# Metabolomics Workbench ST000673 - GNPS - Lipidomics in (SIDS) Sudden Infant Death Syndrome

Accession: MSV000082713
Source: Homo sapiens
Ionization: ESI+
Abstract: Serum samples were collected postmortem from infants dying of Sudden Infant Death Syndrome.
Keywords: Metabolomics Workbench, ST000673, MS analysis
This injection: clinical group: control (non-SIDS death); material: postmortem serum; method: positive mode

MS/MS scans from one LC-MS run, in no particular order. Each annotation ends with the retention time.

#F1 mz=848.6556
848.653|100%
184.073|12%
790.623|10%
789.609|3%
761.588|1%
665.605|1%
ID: [M+H]+ of PC O-42:6, C50H90NO7P (rule-based lipid annotation). Only the total of carbons and double bonds is known. Retention 7.77 min.
Peak assignments: m/z 848.653 C50H91NO7P+ precursor | m/z 790.623 C48H87O6P+• | m/z 789.609 C47H84NO6P+• | m/z 184.073 C5H15NO4P+

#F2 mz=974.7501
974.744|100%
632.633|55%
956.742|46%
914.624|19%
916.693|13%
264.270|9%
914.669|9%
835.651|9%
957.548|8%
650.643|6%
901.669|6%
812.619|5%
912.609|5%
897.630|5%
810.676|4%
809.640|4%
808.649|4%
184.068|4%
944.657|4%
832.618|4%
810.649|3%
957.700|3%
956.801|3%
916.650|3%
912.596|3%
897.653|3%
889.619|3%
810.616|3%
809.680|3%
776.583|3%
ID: Likely formula C54H103NO13 ([M+H]+, ion C54H104NO13+). Likely class: Sphingolipids. Estimated probability 0.93. Retention 8.16 min.
Peak assignments: m/z 974.744 C54H104NO13+ precursor | m/z 956.742 C54H102NO12+ | m/z 914.669 C51H94O13+• | m/z 835.651 C46H91O12+ | m/z 832.618 C45H86NO12+ | m/z 810.649 C47H88NO9+ | m/z 808.649 C44H90NO11+ | m/z 650.643 C42H84NO3+ | m/z 632.633 C42H82NO2+ | m/z 264.270 C18H34N+
Structure candidates for C54H103NO13 [M+H]+, most likely first: CCCCCCCCCCCCCC=CC(O)C(COC1OC(CO)C(O)C(O)C1OC1OC(CO)C(O)C(O)C1O)NC(=O)CCCCCCCCCCCCCCCCCCCCCCC 0.10 | CCCCCCCCCCCCCC=CC(O)C(COC1C(O)OC(COC2OC(CO)C(O)C(O)C2O)C(O)C1O)NC(=O)CCCCCCCCCCCCCCCCCCCCCCC 0.07 | CCCCCCCCCCCCCC=CC(O)C(COC1OC(CO)C(O)C(OC2OC(CO)C(O)C(O)C2O)C1O)NC(=O)CCCCCCCCCCCCCCCCCCCCCCC 0.05 | other 0.78

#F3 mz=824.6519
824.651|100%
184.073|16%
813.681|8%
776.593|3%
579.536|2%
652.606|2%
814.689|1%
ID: [M+H]+ of PC O-40:4, C48H90NO7P (rule-based lipid annotation). Retention 7.98 min.
Peak assignments: m/z 824.651 C48H91NO7P+ precursor | m/z 776.593 C46H83NO6P+ | m/z 652.606 C44H78NO2+ | m/z 579.536 C37H71O4+ | m/z 184.073 C5H15NO4P+

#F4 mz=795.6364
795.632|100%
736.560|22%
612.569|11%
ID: Likely formula C44H89N2O6P ([M+Na]+, ion C44H89N2NaO6P+). Likely class: Sphingolipids. Estimated probability 0.95. Retention 7.73 min.
Peak assignments: m/z 795.632 C44H89N2NaO6P+ precursor | m/z 736.560 C41H80NNaO6P+

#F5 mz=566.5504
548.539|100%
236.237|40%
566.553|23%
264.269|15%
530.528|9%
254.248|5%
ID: Likely formula C36H71NO3 ([M+H]+, ion C36H72NO3+). Likely class: Sphingolipids. Estimated probability 0.99. Retention 7.45 min.
Peak assignments: m/z 566.553 C36H72NO3+ precursor | m/z 548.539 C36H70NO2+ | m/z 530.528 C36H68NO+ | m/z 264.269 C18H34N+ | m/z 254.248 C16H32NO+ | m/z 236.237 C16H30N+

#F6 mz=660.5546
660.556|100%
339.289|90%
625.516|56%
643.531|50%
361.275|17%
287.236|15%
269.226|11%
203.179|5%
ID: Likely formula C41H70O5 ([M+NH4]+, ion C41H74NO5+). Likely class: Glycerolipids. Estimated probability 0.99. Retention 7.64 min.
Peak assignments: m/z 660.556 C41H74NO5+ precursor | m/z 643.531 C41H71O5+ | m/z 625.516 C41H69O4+ | m/z 361.275 C23H37O3+ | m/z 339.289 C21H39O3+ | m/z 287.236 C20H31O+ | m/z 269.226 C20H29+ | m/z 203.179 C15H23+

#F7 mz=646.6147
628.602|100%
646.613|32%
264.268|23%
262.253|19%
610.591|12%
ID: Likely formula C42H79NO3 ([M+H]+, ion C42H80NO3+). Likely class: Sphingolipids. Estimated probability 0.99. Retention 8.10 min.
Peak assignments: m/z 646.613 C42H80NO3+ precursor | m/z 628.602 C42H78NO2+ | m/z 610.591 C42H76NO+ | m/z 264.268 C18H34N+ | m/z 262.253 C18H32N+

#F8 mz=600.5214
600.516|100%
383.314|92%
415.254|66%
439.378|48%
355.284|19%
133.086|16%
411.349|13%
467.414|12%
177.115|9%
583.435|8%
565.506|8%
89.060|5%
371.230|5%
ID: triacylglycerol; TG 32:0; C35H66O6; [M+NH4]+. Retention 7.71 min.
Peak assignments: m/z 600.516 C35H70NO6+ precursor | m/z 467.414 C32H53NO+• | m/z 439.378 C27H51O4+ | m/z 411.349 C25H47O4+ | m/z 383.314 C23H43O4+ | m/z 355.284 C21H39O4+

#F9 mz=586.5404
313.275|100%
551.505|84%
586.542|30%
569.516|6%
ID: Head-group and chain ions give diacylglycerol: DG 16:0_16:0, C35H68O5, [M+NH4]+. Retention 7.84 min.
Peak assignments: m/z 586.542 C35H72NO5+ precursor | m/z 569.516 C35H69O5+ | m/z 551.505 C35H67O4+ | m/z 313.275 C19H37O3+

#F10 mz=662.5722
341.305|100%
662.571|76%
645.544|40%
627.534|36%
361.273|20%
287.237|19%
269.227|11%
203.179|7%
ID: diacylglycerol; DG 18:0_20:4; C41H72O5; [M+NH4]+. Chain lengths come from the fragments; sn-positions and double-bond positions are open. Retention 8.05 min.
Peak assignments: m/z 662.571 C41H76NO5+ precursor | m/z 645.544 C41H73O5+ | m/z 627.534 C41H71O4+ | m/z 361.273 C23H37O3+ | m/z 341.305 C21H41O3+ | m/z 287.237 C20H31O+ | m/z 269.227 C20H29+ | m/z 203.179 C15H23+

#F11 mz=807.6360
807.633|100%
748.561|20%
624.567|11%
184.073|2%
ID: Lipid SM 40:2;O2 (C45H89N2O6P, [M+Na]+); chains and positions are not fixed. Estimated probability 0.99. Retention 7.43 min.
Peak assignments: m/z 807.633 C45H89N2NaO6P+ precursor | m/z 748.561 C42H80NNaO6P+

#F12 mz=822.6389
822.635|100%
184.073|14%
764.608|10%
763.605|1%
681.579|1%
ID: Level 3: PC O-40:5 | C48H88NO7P | [M+H]+. Retention 7.44 min.
Peak assignments: m/z 822.635 C48H89NO7P+ precursor | m/z 764.608 C46H85O6P+• | m/z 763.605 C46H84O6P+ | m/z 184.073 C5H15NO4P+

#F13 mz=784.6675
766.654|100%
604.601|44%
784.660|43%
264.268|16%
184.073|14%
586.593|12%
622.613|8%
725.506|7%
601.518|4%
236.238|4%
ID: Likely formula C46H89NO8 ([M+H]+, ion C46H90NO8+). Likely class: Sphingolipids. Estimated probability 1.00. Retention 7.89 min.
Peak assignments: m/z 784.660 C46H90NO8+ precursor | m/z 766.654 C46H88NO7+ | m/z 622.613 C40H80NO3+ | m/z 604.601 C40H78NO2+ | m/z 586.593 C40H76NO+ | m/z 264.268 C18H34N+ | m/z 236.238 C16H30N+ | m/z 184.073 C9H12O4+•

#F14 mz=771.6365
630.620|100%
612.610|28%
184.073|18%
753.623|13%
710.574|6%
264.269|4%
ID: The ion is C44H88N2O6P+. Likely class: Organic phosphoric acids and derivatives. Estimated probability 0.99. Retention 7.85 min.
Peak assignments: m/z 753.623 C44H86N2O5P+ | m/z 630.620 C42H80NO2+ | m/z 612.610 C42H78NO+ | m/z 264.269 C18H34N+ | m/z 184.073 C5H15NO4P+

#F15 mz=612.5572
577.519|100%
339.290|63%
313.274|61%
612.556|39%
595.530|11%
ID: DG 16:0_18:1, C37H70O5, [M+NH4]+; diacylglycerol by its class-specific fragments. Double-bond positions are not determined. Retention 7.93 min.
Peak assignments: m/z 612.556 C37H74NO5+ precursor | m/z 595.530 C37H71O5+ | m/z 577.519 C37H69O4+ | m/z 339.290 C21H39O3+ | m/z 313.274 C19H37O3+

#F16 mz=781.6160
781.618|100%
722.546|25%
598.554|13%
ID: Likely formula C43H87N2O6P ([M+Na]+, ion C43H87N2NaO6P+). Likely class: Sphingolipids. Estimated probability 0.90. Retention 7.42 min.
Peak assignments: m/z 781.618 C43H87N2NaO6P+ precursor | m/z 722.546 C40H78NNaO6P+
